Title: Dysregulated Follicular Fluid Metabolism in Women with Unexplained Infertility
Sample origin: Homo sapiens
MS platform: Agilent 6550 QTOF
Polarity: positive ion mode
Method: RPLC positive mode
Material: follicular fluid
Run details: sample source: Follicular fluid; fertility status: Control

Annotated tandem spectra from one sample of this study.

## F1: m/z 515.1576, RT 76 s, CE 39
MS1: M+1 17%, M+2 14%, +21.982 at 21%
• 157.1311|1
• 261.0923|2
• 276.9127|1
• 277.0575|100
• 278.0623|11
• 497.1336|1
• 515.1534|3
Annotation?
The ion is C16H36KN4O8S2+. Another ion of the same compound would help confirm this.
Peak assignments: m/z 277.0575 C8H13N4O5S+; m/z 515.1534 C16H36KN4O8S2+ (precursor)

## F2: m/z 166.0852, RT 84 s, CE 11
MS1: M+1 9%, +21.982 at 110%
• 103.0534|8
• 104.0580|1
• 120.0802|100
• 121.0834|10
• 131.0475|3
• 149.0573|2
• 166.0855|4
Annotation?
C9H11NO2, seen as [M+H]+; assigned to Phenylalanine, NC(Cc1ccccc1)C(=O)O. Likely class: Carboxylic acids and derivatives.
Peak assignments: m/z 103.0534 C8H7+ loss of CH5NO2; m/z 120.0802 C8H10N+ phenylalanine immonium; m/z 166.0855 C9H12NO2+ (precursor)
Candidates for C9H11NO2 [M+H]+, with the chance of each: Phenylalanine, NC(Cc1ccccc1)C(=O)O 93%; not listed 7%

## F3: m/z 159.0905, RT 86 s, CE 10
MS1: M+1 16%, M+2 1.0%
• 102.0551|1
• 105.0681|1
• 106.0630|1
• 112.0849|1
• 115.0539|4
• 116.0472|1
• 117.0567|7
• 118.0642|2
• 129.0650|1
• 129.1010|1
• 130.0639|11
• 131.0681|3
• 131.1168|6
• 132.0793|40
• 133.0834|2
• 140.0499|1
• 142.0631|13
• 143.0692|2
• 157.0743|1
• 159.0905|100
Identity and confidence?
Ion C10H11N2+, likely [M+H]+ of C10H10N2; structure open. Likely class: Indoles and derivatives.
Peak assignments: m/z 115.0539 C9H7+ loss of CH4N2; m/z 117.0567 C8H7N+•; m/z 118.0642 C8H8N+ loss of C2H3N; m/z 130.0639 C9H8N+ loss of CH3N; m/z 132.0793 C9H10N+ loss of HCN; m/z 142.0631 C10H8N+ loss of NH3; m/z 159.0905 C10H11N2+ (precursor)
Candidates for C10H10N2 [M+H]+, with the chance of each: 1,2,3,4-tetrahydropyrrolo[2,3-b]indole, c1ccc2c3c([nH]c2c1)NCC3 11%; 3-(aziridin-2-yl)-1H-indole, c1ccc2c(C3CN3)c[nH]c2c1 10%; 2-(1H-indol-3-yl)ethanimine, N=CCc1c[nH]c2ccccc12 6%; not listed 73%

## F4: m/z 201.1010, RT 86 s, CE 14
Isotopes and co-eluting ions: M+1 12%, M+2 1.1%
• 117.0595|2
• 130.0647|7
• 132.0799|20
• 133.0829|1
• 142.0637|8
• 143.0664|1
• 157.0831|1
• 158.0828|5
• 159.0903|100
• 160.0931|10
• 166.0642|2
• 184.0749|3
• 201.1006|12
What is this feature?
The ion is C12H13N2O+. May be an in-source fragment.
Peak assignments: m/z 130.0647 C9H8N+ loss of C3H5NO; m/z 132.0799 C9H10N+ loss of C3H3NO; m/z 142.0637 C10H8N+ loss of C2H5NO; m/z 159.0903 C10H11N2+ loss of C2H2O; m/z 201.1006 C12H13N2O+ (precursor)

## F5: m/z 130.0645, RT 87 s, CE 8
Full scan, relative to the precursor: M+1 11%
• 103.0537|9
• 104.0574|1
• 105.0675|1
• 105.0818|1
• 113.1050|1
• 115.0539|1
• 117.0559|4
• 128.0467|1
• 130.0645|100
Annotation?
The ion is C9H8N+. May be an in-source fragment.
Peak assignments: m/z 103.0537 C8H7+ loss of HCN; m/z 117.0559 C8H7N+•; m/z 130.0645 C9H8N+ (precursor)

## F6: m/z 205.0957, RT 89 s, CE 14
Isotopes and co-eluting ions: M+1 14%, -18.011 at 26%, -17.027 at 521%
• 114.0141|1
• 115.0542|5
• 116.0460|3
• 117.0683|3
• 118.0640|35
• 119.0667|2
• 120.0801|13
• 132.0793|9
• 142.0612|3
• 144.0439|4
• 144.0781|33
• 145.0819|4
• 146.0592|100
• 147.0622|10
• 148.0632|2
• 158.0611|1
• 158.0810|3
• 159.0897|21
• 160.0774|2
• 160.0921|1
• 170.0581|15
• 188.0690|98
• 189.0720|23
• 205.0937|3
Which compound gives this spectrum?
Neutral formula C11H12N2O2 ([M+H]+); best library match Tryptophan, SMILES NC(Cc1c[nH]c2ccccc12)C(=O)O. Could also be O=C(O)CNCc1c[nH]c2ccccc12. Belongs to Indoles and derivatives.
Peak assignments: m/z 115.0542 C9H7+ loss of C2H6N2O2; m/z 117.0683 C9H9+ loss of C2H4N2O2; m/z 118.0640 C8H8N+ loss of C3H5NO2; m/z 132.0793 C9H10N+ loss of C2H3NO2; m/z 146.0592 C9H8NO+ loss of C2H5NO; m/z 159.0897 C10H11N2+ loss of CH2O2; m/z 170.0581 C11H8NO+ loss of H2O + NH3; m/z 188.0690 C11H10NO2+ loss of NH3; m/z 205.0937 C11H13N2O2+ (precursor)

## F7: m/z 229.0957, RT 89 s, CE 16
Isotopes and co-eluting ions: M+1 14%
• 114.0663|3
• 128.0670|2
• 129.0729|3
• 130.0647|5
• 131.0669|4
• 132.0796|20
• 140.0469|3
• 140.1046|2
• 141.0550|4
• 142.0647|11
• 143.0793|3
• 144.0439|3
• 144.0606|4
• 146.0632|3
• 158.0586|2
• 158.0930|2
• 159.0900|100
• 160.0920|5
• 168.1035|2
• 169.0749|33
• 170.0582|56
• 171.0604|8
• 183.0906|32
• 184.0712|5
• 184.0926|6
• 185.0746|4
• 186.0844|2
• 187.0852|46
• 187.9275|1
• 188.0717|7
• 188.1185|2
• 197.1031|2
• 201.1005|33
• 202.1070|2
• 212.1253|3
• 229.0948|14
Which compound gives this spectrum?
The ion is C13H13N2O2+. Likely class: Carboxylic acids and derivatives.
Peak assignments: m/z 130.0647 C9H8N+ loss of C4H5NO2; m/z 132.0796 C9H10N+ loss of C4H3NO2; m/z 142.0647 C10H8N+ loss of C3H5NO2; m/z 159.0900 C10H11N2+ loss of C3H2O2; m/z 169.0749 C11H9N2+ loss of C2H4O2; m/z 170.0582 C11H8NO+ loss of C2H5NO; m/z 183.0906 C12H11N2+ loss of CH2O2; m/z 187.0852 C11H11N2O+ loss of C2H2O; m/z 201.1005 C12H13N2O+ loss of CO; m/z 229.0948 C13H13N2O2+ (precursor)

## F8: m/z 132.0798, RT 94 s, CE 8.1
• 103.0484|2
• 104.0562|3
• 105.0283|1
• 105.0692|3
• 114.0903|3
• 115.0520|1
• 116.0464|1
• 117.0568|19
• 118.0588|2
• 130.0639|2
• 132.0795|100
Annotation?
The ion is C9H10N+. May be an in-source fragment.
Peak assignments: m/z 105.0692 C8H9+ loss of HCN; m/z 117.0568 C8H7N+•; m/z 132.0795 C9H10N+ (precursor)
